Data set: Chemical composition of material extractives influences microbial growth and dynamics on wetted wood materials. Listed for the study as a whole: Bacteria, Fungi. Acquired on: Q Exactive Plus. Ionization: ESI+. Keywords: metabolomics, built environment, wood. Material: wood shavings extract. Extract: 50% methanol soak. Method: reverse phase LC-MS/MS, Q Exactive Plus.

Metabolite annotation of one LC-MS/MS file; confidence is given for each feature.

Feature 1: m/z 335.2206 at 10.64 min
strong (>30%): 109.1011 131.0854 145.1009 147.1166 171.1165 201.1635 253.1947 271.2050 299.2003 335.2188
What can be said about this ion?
Ion formula C20H31O4+; adduct and structure open.
Peaks: m/z 335.2188 C20H31O4+ precursor; m/z 299.2003 C20H27O2+ loss of 2 H2O; m/z 271.2050 C19H27O+ loss of CH2O2 + H2O; m/z 253.1947 C19H25+ loss of CH6O4; m/z 201.1635 C15H21+ loss of C5H10O4; m/z 171.1165 C13H15+ loss of C7H16O4; m/z 147.1166 C11H15+ loss of C9H16O4; m/z 145.1009 C11H13+ loss of C9H18O4; m/z 131.0854 C10H11+; m/z 109.1011 C8H13+

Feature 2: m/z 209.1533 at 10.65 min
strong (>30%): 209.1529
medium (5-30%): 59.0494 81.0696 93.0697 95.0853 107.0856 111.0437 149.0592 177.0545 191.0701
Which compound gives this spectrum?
Ion formula C13H21O2+; adduct and structure open.
Peaks: m/z 209.1529 C13H21O2+ precursor; m/z 111.0437 C6H7O2+ loss of C7H14; m/z 107.0856 C8H11+ loss of C5H10O2; m/z 95.0853 C7H11+ loss of C6H10O2; m/z 93.0697 C7H9+ loss of C6H12O2; m/z 81.0696 C6H9+ loss of C7H12O2; m/z 59.0494 C3H7O+ loss of C10H14O

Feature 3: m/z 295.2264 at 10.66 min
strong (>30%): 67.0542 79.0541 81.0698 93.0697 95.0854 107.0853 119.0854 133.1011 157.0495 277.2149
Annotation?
Ion formula C18H31O3+; adduct and structure open.
Peaks: m/z 277.2149 C18H29O2+ loss of H2O; m/z 133.1011 C10H13+ loss of C8H18O3; m/z 119.0854 C9H11+ loss of C9H20O3; m/z 107.0853 C8H11+ loss of C10H20O3; m/z 95.0854 C7H11+; m/z 93.0697 C7H9+; m/z 81.0698 C6H9+; m/z 79.0541 C6H7+; m/z 67.0542 C5H7+
